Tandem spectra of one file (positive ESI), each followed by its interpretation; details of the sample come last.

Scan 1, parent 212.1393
Abundant (over 25%): 212.140 [precursor]. Less abundant (5 to 25%): 85.077 [C4H9N2+ loss of C6H9NO2], 86.061 [C4H8NO+ loss of C6H10N2O], 97.077 [C5H9N2+ loss of C5H9NO2], 99.056 [C4H7N2O+ loss of C6H11NO], 100.076 [C5H10NO+ loss of C5H8N2O], 111.092 [C6H11N2+ loss of C4H7NO2], 112.076 [C6H10NO+ loss of C4H8N2O], 112.088 [C5H10N3+ loss of C5H8O2], 112.112 [C7H14N+ loss of C3H4N2O2], 113.071 [C5H9N2O+ loss of C5H9NO], 114.092 [C6H12NO+ loss of C4H6N2O], 124.113 [C8H14N+ loss of C2H4N2O2], 126.091 [C7H12NO+ loss of C3H6N2O], 127.086 [C6H11N2O+ loss of C4H7NO], 140.082 [C6H10N3O+ loss of C4H8O], 142.097 [C6H12N3O+ loss of C4H6O], 167.118 [C9H15N2O+ loss of CH3NO], 169.109, 185.129 [C9H17N2O2+ loss of HCN], 194.129 [C10H16N3O+ loss of H2O], 195.149.
Assignment: Ion formula probably C10H18N3O2+. Estimated probability 0.78. tR 0.5 min.

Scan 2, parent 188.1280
Abundant (over 25%): 128.071 [C6H10NO2+ loss of C3H8O], 142.086 [C7H12NO2+ loss of C2H6O], 188.128 [precursor]. Less abundant (5 to 25%): 82.066 [C5H8N+ loss of C4H10O3], 84.081 [C5H10N+ loss of C4H8O3], 100.076 [C5H10NO+ loss of C4H8O2], 114.055 [C5H8NO2+ loss of C4H10O], 144.138 [C8H18NO+ loss of CO2]. Low abundance (up to 5%): 111.044 [C6H7O2+ loss of C3H11NO], 124.076 [C7H10NO+ loss of C2H8O2], 170.117 [C9H16NO2+ loss of H2O].
Assignment: Ion formula C9H18NO3+; adduct and structure open. Estimated probability 0.99. tR 0.7 min.

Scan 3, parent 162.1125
Abundant (over 25%): 103.039 [C4H7O3+ loss of C3H9N], 162.112 [precursor]. Less abundant (5 to 25%): 84.045 [C4H6NO+ loss of C3H10O2], 85.029 [C4H5O2+ loss of C3H11NO], 98.060 [C5H8NO+ loss of C2H8O2], 99.068, 102.092 [C5H12NO+ loss of C2H4O2], 116.071 [C5H10NO2+ loss of C2H6O], 120.878. Low abundance (up to 5%): 84.081 [C5H10N+ loss of C2H6O3], 84.960, 85.065 [C5H9O+ loss of C2H7NO2], 102.055 [C4H8NO2+ loss of C3H8O], 130.050, 144.065, 144.102 [C7H14NO2+ loss of H2O].
Assignment: Ion formula C7H16NO3+; adduct and structure open. Estimated probability 1.00. tR 0.7 min.

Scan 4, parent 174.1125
Abundant (over 25%): 114.055 [C5H8NO2+ loss of C3H8O], 174.112 [precursor]. Less abundant (5 to 25%): 84.081 [C5H10N+ loss of C3H6O3], 114.092 [C6H12NO+ loss of C2H4O2], 156.102 [C8H14NO2+ loss of H2O], 156.138. Low abundance (up to 5%): 85.065 [C5H9O+ loss of C3H7NO2], 128.071 [C6H10NO2+ loss of C2H6O].
Assignment: Ion formula C8H16NO3+; adduct and structure open. Estimated probability 0.99. tR 0.7 min.

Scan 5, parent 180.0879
Abundant (over 25%): 180.088 [precursor]. Less abundant (5 to 25%): 120.878, 138.102, 149.046 [C6H5N4O+ loss of CH5N], 163.061 [C7H7N4O+ loss of NH3]. Low abundance (up to 5%): 80.050 [C5H6N+ loss of C2H4N4O], 84.081 [C5H10N+ loss of C2N4O], 88.040, 96.996, 121.076, 124.051 [C5H6N3O+ loss of C2H4N2], 134.096, 134.963, 137.082 [C6H9N4+ loss of HNCO], 162.091, 162.103, 174.985.
Assignment: C7H10N5O+; most likely C7H9N5O as [M+H]+. No structure assigned. Estimated probability 0.97. tR 0.7 min.
Candidates for C7H9N5O [M+H]+, with the chance of each: 7-deaza-7-aminomethyl-guanine, NCc1c[nH]c2[nH]c(N)nc(=O)c12: 0.38; 1,3-Dimethylisoguanine, Cn1c2ncnc-2c(N)n(C)c1=O: 0.07; 2-amino-1,7-dimethylpurin-6-one, Cn1c(N)nc2ncn(C)c2c1=O: 0.04; something else: 0.51

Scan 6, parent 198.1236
Abundant (over 25%): 138.103 [C7H12N3+ loss of C2H4O2], 139.087 [C7H11N2O+ loss of C2H5NO]. Less abundant (5 to 25%): 96.069, 97.076 [C5H9N2+ loss of C4H7NO2], 162.103 [C9H12N3+ loss of 2 H2O], 180.113 [C9H14N3O+ loss of H2O], 198.125 [precursor]. Low abundance (up to 5%): 121.076 [C7H9N2+ loss of C2H7NO2].
Assignment: Ion formula C9H16N3O2+; adduct and structure open. Estimated probability 1.00. tR 0.7 min.

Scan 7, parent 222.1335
Abundant (over 25%): 85.029 [C4H5O2+ loss of C5H15NO3], 88.076 [C4H10NO+ loss of C5H10O4], 116.071 [C5H10NO2+ loss of C4H10O3], 222.133 [precursor]. Less abundant (5 to 25%): 84.081 [C5H10N+ loss of C4H10O5], 84.960, 100.076 [C5H10NO+ loss of C4H10O4], 102.055 [C4H8NO2+ loss of C5H12O3], 112.076 [C6H10NO+ loss of C3H10O4], 126.055 [C6H8NO2+ loss of C3H12O3], 130.086 [C6H12NO2+ loss of C3H8O3], 138.055 [C7H8NO2+ loss of C2H12O3], 160.098 [C7H14NO3+ loss of C2H6O2], 162.032, 172.097 [C8H14NO3+ loss of CH6O2], 176.070, 176.128 [C8H18NO3+ loss of CH2O2], 180.114, 190.107 [C8H16NO4+ loss of CH4O], 194.080, 204.066, 204.124 [C9H18NO4+ loss of H2O].
Assignment: C9H20NO5+; most likely C9H19NO5 as [M+H]+. No structure assigned. Estimated probability 0.88. tR 0.7 min.

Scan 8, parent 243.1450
Abundant (over 25%): 138.103 [C7H12N3+ loss of C3H7NO3], 180.113 [C9H14N3O+ loss of CH5NO2], 225.135 [C10H17N4O2+ loss of H2O]. Less abundant (5 to 25%): 98.060 [C5H8NO+ loss of C5H11N3O2], 121.076 [C7H9N2+ loss of C3H10N2O3], 125.071 [C6H9N2O+ loss of C4H10N2O2], 127.050 [C5H7N2O2+ loss of C5H12N2O], 139.086 [C7H11N2O+ loss of C3H8N2O2], 143.081 [C6H11N2O2+ loss of C4H8N2O], 144.066 [C6H10NO3+ loss of C4H9N3], 157.097 [C7H13N2O2+ loss of C3H6N2O], 162.102 [C9H12N3+ loss of CH7NO3], 166.098 [C8H12N3O+ loss of C2H7NO2], 184.108 [C8H14N3O2+ loss of C2H5NO], 198.124 [C9H16N3O2+ loss of CH3NO], 243.143 [precursor]. Low abundance (up to 5%): 167.081 [C8H11N2O2+ loss of C2H8N2O], 183.112, 185.092 [C8H13N2O3+ loss of C2H6N2].
Assignment: Ion formula probably C10H19N4O3+. Estimated probability 0.65. tR 0.8 min.

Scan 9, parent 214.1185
Abundant (over 25%): 114.055 [C5H8NO2+ loss of C4H8N2O], 156.065 [C7H10NO3+ loss of C2H6N2], 214.119 [precursor]. Less abundant (5 to 25%): 86.061 [C4H8NO+ loss of C5H8N2O2], 96.045 [C5H6NO+ loss of C4H10N2O2], 99.056 [C4H7N2O+ loss of C5H9NO2], 101.017, 109.076 [C6H9N2+ loss of C3H7NO3], 110.072 [C5H8N3+ loss of C4H8O3], 115.087 [C5H11N2O+ loss of C4H5NO2], 137.071 [C7H9N2O+ loss of C2H7NO2], 138.055 [C7H8NO2+ loss of C2H8N2O], 155.118 [C8H15N2O+ loss of CHNO2], 178.098 [C9H12N3O+ loss of 2 H2O], 196.108 [C9H14N3O2+ loss of H2O], 197.129. Low abundance (up to 5%): 127.123 [C7H15N2+ loss of C2HNO3], 139.087 [C7H11N2O+ loss of C2H5NO2], 154.098 [C7H12N3O+ loss of C2H4O2], 183.113, 204.018.
Assignment: C9H16N3O3+; most likely C9H15N3O3 as [M+H]+. No structure assigned. Estimated probability 0.84. tR 0.8 min.

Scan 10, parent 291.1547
Abundant (over 25%): 144.102 [C7H14NO2+ loss of C5H9NO4]. Less abundant (5 to 25%): 84.045 [C4H6NO+], 84.081 [C5H10N+], 88.040 [C3H6NO2+], 126.092 [C7H12NO+ loss of C5H11NO5], 134.045 [C4H8NO4+ loss of C8H15NO2], 291.158 [precursor]. Low abundance (up to 5%): 83.050 [C5H7O+], 130.050 [C5H8NO3+ loss of C7H15NO3].
Assignment: C12H23N2O6+; most likely C12H22N2O6 as [M+H]+. No structure assigned. Estimated probability 0.84. tR 0.8 min.

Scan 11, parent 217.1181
Abundant (over 25%): 116.071 [C5H10NO2+ loss of C4H7NO2], 217.120 [precursor]. Less abundant (5 to 25%): 98.060 [C5H8NO+ loss of C4H9NO3], 114.055 [C5H8NO2+ loss of C4H9NO2], 140.071 [C7H10NO2+ loss of C2H7NO2], 149.014, 157.097 [C7H13N2O2+ loss of C2H4O2], 167.024, 171.115, 172.097 [C8H14NO3+ loss of CH3NO], 175.108 [C7H15N2O3+ loss of C2H2O], 199.107 [C9H15N2O3+ loss of H2O]. Low abundance (up to 5%): 84.045 [C4H6NO+ loss of C5H11NO3], 84.081 [C5H10N+ loss of C4H7NO4], 84.960, 113.071 [C5H9N2O+ loss of C4H8O3].
Assignment: C9H17N2O4+; most likely C9H16N2O4 as [M+H]+. No structure assigned. Likely class: Carboxylic acids and derivatives. Estimated probability 0.88. tR 0.8 min.

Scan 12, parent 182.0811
Abundant (over 25%): 119.049 [C8H7O+ loss of CH5NO2], 123.044 [C7H7O2+ loss of C2H5NO], 136.076 [C8H10NO+ loss of CH2O2], 165.055 [C9H9O3+ loss of NH3]. Less abundant (5 to 25%): 91.055 [C7H7+ loss of C2H5NO3], 147.044 [C9H7O2+ loss of H2O + NH3]. Low abundance (up to 5%): 95.050 [C6H7O+ loss of C3H5NO2].
Assignment: [M+H]+ of Tyrosine (C9H11NO3); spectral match. NC(Cc1ccc(O)cc1)C(=O)O Isomers are not excluded. Class: Organic acids and derivatives > Carboxylic acids and derivatives. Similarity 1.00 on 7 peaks. tR 0.9 min.

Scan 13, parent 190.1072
Abundant (over 25%): 130.050 [C5H8NO3+ loss of C3H8O], 130.086 [C6H12NO2+ loss of C2H4O2], 172.097 [C8H14NO3+ loss of H2O], 190.107 [precursor]. Less abundant (5 to 25%): 83.050 [C5H7O+ loss of C3H9NO3], 84.045 [C4H6NO+ loss of C4H10O3], 84.081 [C5H10N+ loss of C3H6O4], 85.029 [C4H5O2+ loss of C4H11NO2], 86.061 [C4H8NO+ loss of C4H8O3], 95.050 [C6H7O+ loss of C2H9NO3], 97.065 [C6H9O+ loss of C2H7NO3], 98.060 [C5H8NO+ loss of C3H8O3], 100.076 [C5H10NO+ loss of C3H6O3], 112.076 [C6H10NO+ loss of C2H6O3], 113.060 [C6H9O2+ loss of C2H7NO2], 114.055 [C5H8NO2+ loss of C3H8O2], 114.092 [C6H12NO+ loss of C2H4O3], 132.102 [C6H14NO2+ loss of C2H2O2], 144.102 [C7H14NO2+ loss of CH2O2], 144.138, 148.097 [C6H14NO3+ loss of C2H2O], 172.062.
Assignment: Ion formula C8H16NO4+; adduct and structure open. Estimated probability 1.00. tR 0.9 min.

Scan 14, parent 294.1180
Abundant (over 25%): 126.055 [C6H8NO2+ loss of C5H12O6], 138.055 [C7H8NO2+ loss of C4H12O6]. Less abundant (5 to 25%): 84.045 [C4H6NO+], 96.045 [C5H6NO+ loss of C6H14O7], 98.060 [C5H8NO+ loss of C6H12O7], 144.065 [C6H10NO3+ loss of C5H10O5], 168.065 [C8H10NO3+ loss of C3H10O5], 186.076 [C8H12NO4+ loss of C3H8O4], 276.108 [C11H18NO7+ loss of H2O].
Assignment: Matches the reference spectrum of N-Acetylmuramic Acid. Formula C11H19NO8, ion [M+H]+, structure CC(=O)NC1C(O)OC(CO)C(O)C1OC(C)C(=O)O. Class: Organic oxygen compounds > Organooxygen compounds. tR 0.9 min.

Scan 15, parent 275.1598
Abundant (over 25%): 144.102 [C7H14NO2+ loss of C5H9NO3]. Less abundant (5 to 25%): 84.081 [C5H10N+ loss of C7H13NO5], 126.091 [C7H12NO+ loss of C5H11NO4], 275.161 [precursor].
Assignment: C12H23N2O5+; most likely C12H22N2O5 as [M+H]+. No structure assigned. Likely class: Carboxylic acids and derivatives. Estimated probability 0.96. tR 0.9 min.

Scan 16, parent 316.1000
Abundant (over 25%): 226.069 [C8H13NNaO5+ loss of C3H6O3], 316.100 [precursor]. Less abundant (5 to 25%): 208.058 [C8H11NNaO4+ loss of C3H8O4], 244.079 [C8H15NNaO6+ loss of C3H4O2]. Low abundance (up to 5%): 84.045 [C4H6NO+], 84.081, 86.097, 97.029, 98.032, 113.022 [C3H6NaO3+], 116.071, 132.065, 132.102, 148.037 [C6H7NNaO2+ loss of C5H12O6], 155.118, 169.133, 203.082, 298.089.
Assignment: [M+Na]+ of C11H19NO8. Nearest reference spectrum N-Acetylmuramic Acid, CC(=O)NC1C(O)OC(CO)C(O)C1OC(C)C(=O)O; the fit is partial, so an isomer is as likely. (Organooxygen compounds). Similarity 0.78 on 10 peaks. tR 0.9 min.

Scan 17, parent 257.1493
Abundant (over 25%): 84.081 [C5H10N+ loss of C7H11NO4], 114.092 [C6H12NO+ loss of C6H9NO3], 144.102 [C7H14NO2+ loss of C5H7NO2], 174.112 [C8H16NO3+ loss of C4H5NO], 197.128 [C10H17N2O2+ loss of C2H4O2], 257.149 [precursor]. Less abundant (5 to 25%): 84.045 [C4H6NO+ loss of C8H15NO3], 97.065 [C6H9O+ loss of C6H12N2O3], 114.055 [C5H8NO2+ loss of C7H13NO2], 115.087 [C5H11N2O+ loss of C7H10O3], 126.091 [C7H12NO+ loss of C5H9NO3], 138.091 [C8H12NO+ loss of C4H9NO3], 168.102 [C9H14NO2+ loss of C3H7NO2], 180.102 [C10H14NO2+ loss of C2H7NO2], 239.139 [C12H19N2O3+ loss of H2O]. Low abundance (up to 5%): 126.055 [C6H8NO2+ loss of C6H13NO2].
Assignment: Ion formula C12H21N2O4+; adduct and structure open. Estimated probability 0.98. tR 0.9 min.

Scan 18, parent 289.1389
Abundant (over 25%): 170.081 [C8H12NO3+ loss of C4H9NO3], 212.092 [C10H14NO4+ loss of C2H7NO2], 229.118 [C10H17N2O4+ loss of C2H4O2], 230.102 [C10H16NO5+ loss of C2H5NO], 253.118 [C12H17N2O4+ loss of 2 H2O], 271.129 [C12H19N2O5+ loss of H2O]. Less abundant (5 to 25%): 84.045 [C4H6NO+], 90.977, 98.060 [C5H8NO+ loss of C7H13NO5], 114.055 [C5H8NO2+ loss of C7H13NO4], 125.071 [C6H9N2O+ loss of C6H12O5], 128.071 [C6H10NO2+ loss of C6H11NO4], 157.097 [C7H13N2O2+ loss of C5H8O4], 159.076 [C6H11N2O3+ loss of C6H10O3], 167.081 [C8H11N2O2+ loss of C4H10O4], 176.123, 185.092 [C8H13N2O3+ loss of C4H8O3], 194.081 [C10H12NO3+ loss of C2H9NO3], 197.092 [C9H13N2O3+ loss of C3H8O3], 215.103 [C9H15N2O4+ loss of C3H6O2], 241.119 [C11H17N2O4+ loss of CH4O2], 272.180.
Assignment: Ion formula C12H21N2O6+; adduct and structure open. Estimated probability 1.00. tR 1.0 min.

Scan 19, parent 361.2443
Abundant (over 25%): 84.081 [C5H10N+], 129.102 [C6H13N2O+], 361.244 [precursor]. Less abundant (5 to 25%): 101.108 [C5H13N2+], 212.139 [C10H18N3O2+ loss of C6H15NO3], 230.150 [C10H20N3O3+ loss of C6H13NO2], 233.150 [C10H21N2O4+ loss of C6H12N2O]. Low abundance (up to 5%): 84.045 [C4H6NO+], 151.087 [C8H11N2O+], 215.139 [C10H19N2O3+ loss of C6H14N2O2], 248.160 [C10H22N3O4+ loss of C6H11NO], 343.233.
Assignment: C16H33N4O5+; most likely C16H32N4O5 as [M+H]+. No structure assigned. Likely class: Polypeptides. Estimated probability 0.96. tR 1.0 min.
Candidates for C16H32N4O5 [M+H]+, with the chance of each: Thr-Lys-Leu, CC(C)CC(NC(=O)C(CCCCN)NC(=O)C(N)C(C)O)C(=O)O: 0.27; Thr-Lys-Ile, CCC(C)C(NC(=O)C(CCCCN)NC(=O)C(N)C(C)O)C(=O)O: 0.05; something else: 0.68

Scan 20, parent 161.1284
Abundant (over 25%): 84.081 [C5H10N+ loss of C2H7NO2], 144.102 [C7H14NO2+ loss of NH3]. Less abundant (5 to 25%): 84.045 [C4H6NO+ loss of C3H11NO], 85.065 [C5H9O+ loss of C2H8N2O], 102.092 [C5H12NO+ loss of C2H5NO], 126.091 [C7H12NO+ loss of H2O + NH3], 143.118 [C7H15N2O+ loss of H2O], 161.128 [precursor]. Low abundance (up to 5%): 101.108 [C5H13N2+ loss of C2H4O2], 125.107 [C7H13N2+ loss of 2 H2O].
Assignment: Ion formula C7H17N2O2+; adduct and structure open. Likely class: Carboxylic acids and derivatives. Estimated probability 0.99. tR 1.0 min.

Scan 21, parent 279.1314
Abundant (over 25%): 219.110 [C10H16N2NaO2+ loss of C2H4O2], 279.134 [precursor]. Less abundant (5 to 25%): 165.064 [C6H10N2NaO2+ loss of C6H10O2], 166.084 [C7H13NNaO2+ loss of C5H7NO2], 196.095 [C8H15NNaO3+ loss of C4H5NO], 261.123. Low abundance (up to 5%): 80.948, 85.029 [C4H5O2+ loss of C8H15N2NaO2], 86.061 [C4H8NO+ loss of C8H12NNaO3], 106.027 [C4H5NNaO+ loss of C8H15NO3], 148.112 [C10H14N+ loss of C2H6NNaO4], 149.023 [C8H5O3+ loss of C4H15N2NaO], 184.097 [C9H14NO3+ loss of C3H6NNaO], 195.088, 219.058, 235.142 [C11H20N2NaO2+ loss of CO2], 243.140.
Assignment: C12H20N2NaO4+; most likely C12H20N2O4 as [M+Na]+. No structure assigned. Estimated probability 0.97. tR 1.0 min.

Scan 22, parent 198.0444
Abundant (over 25%): 121.051 [C5H5N4+ loss of CH3NOS], 152.057 [C5H6N5O+ loss of CH2S], 180.034 [C6H6N5S+ loss of H2O], 198.044 [precursor]. Less abundant (5 to 25%): 135.054, 151.007 [C5H3N4S+ loss of CH5NO], 151.049, 167.044, 183.021 [C5H5N5OS+•]. Low abundance (up to 5%): 150.041 [C5H4N5O+ loss of CH4S].
Assignment: C6H8N5OS+; most likely C6H7N5OS as [M+H]+. No structure assigned. Likely class: Imidazopyrimidines. Estimated probability 0.97. tR 1.1 min.
Candidates for C6H7N5OS [M+H]+, with the chance of each: 2-methylsulfinyl-7H-purin-6-amine, CS(=O)c1nc(N)c2[nH]cnc2n1: 0.09; C[S+]([O-])c1nc(N)nc2[nH]cnc12 (in silico): 0.03; something else: 0.88

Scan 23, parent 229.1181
Abundant (over 25%): 170.081 [C8H12NO3+ loss of C2H5NO], 229.118 [precursor]. Less abundant (5 to 25%): 83.061 [C4H7N2+ loss of C6H10O4], 84.045 [C4H6NO+ loss of C6H11NO3], 125.071 [C6H9N2O+ loss of C4H8O3]. Low abundance (up to 5%): 82.066 [C5H8N+ loss of C5H9NO4], 110.060 [C6H8NO+ loss of C4H9NO3], 111.044 [C6H7O2+ loss of C4H10N2O2], 112.076 [C6H10NO+ loss of C4H7NO3], 121.076 [C7H9N2+ loss of C3H8O4], 124.076 [C7H10NO+ loss of C3H7NO3], 128.071 [C6H10NO2+ loss of C4H7NO2], 137.071 [C7H9N2O+ loss of C3H8O3], 138.055 [C7H8NO2+ loss of C3H9NO2], 151.087 [C8H11N2O+ loss of C2H6O3], 169.097 [C8H13N2O2+ loss of C2H4O2], 175.086 [C10H11N2O+ loss of 3 H2O], 183.149, 187.109 [C8H15N2O3+ loss of C2H2O], 201.160, 211.108 [C10H15N2O3+ loss of H2O], 212.104.
Assignment: Ion formula C10H17N2O4+; adduct and structure open. Estimated probability 0.98. tR 1.1 min.

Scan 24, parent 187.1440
Abundant (over 25%): 86.097 [C5H12N+ loss of C4H7NO2], 102.055 [C4H8NO2+ loss of C5H11N], 116.071 [C5H10NO2+ loss of C4H9N], 187.144 [precursor]. Less abundant (5 to 25%): 84.045 [C4H6NO+ loss of C5H13NO], 88.040 [C3H6NO2+ loss of C6H13N], 98.061 [C5H8NO+ loss of C4H11NO], 127.123 [C7H15N2+ loss of C2H4O2], 169.134 [C9H17N2O+ loss of H2O]. Low abundance (up to 5%): 100.112 [C6H14N+ loss of C3H5NO2], 101.071 [C4H9N2O+ loss of C5H10O], 144.102 [C7H14NO2+ loss of C2H5N], 158.118 [C8H16NO2+ loss of CH3N].
Assignment: C9H19N2O2+; most likely C9H18N2O2 as [M+H]+. No structure assigned. Estimated probability 0.84. tR 1.1 min.
Candidates for C9H18N2O2 [M+H]+, with the chance of each: CC(=O)CCC(=O)NCCCCN (in silico): 0.13; CC(=O)CC(=O)NCCCCCN (in silico): 0.03; something else: 0.84

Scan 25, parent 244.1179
Abundant (over 25%): 84.045 [C4H6NO+ loss of C7H12O4], 98.060 [C5H8NO+ loss of C6H10O4], 158.081 [C7H12NO3+ loss of C4H6O2]. Less abundant (5 to 25%): 114.055 [C5H8NO2+ loss of C6H10O3], 140.071 [C7H10NO2+ loss of C4H8O3], 157.097. Low abundance (up to 5%): 114.092 [C6H12NO+ loss of C5H6O4], 227.175.
Assignment: Ion formula C11H18NO5+; adduct and structure open. Likely class: Carboxylic acids and derivatives. Estimated probability 1.00. tR 1.1 min.

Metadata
Source given for the study: environmental samples
MS platform: Q Exactive
Preparation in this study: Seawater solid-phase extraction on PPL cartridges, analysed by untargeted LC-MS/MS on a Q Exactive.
Extract: PPL solid-phase extraction
Material: coastal sea water DOM
Dataset: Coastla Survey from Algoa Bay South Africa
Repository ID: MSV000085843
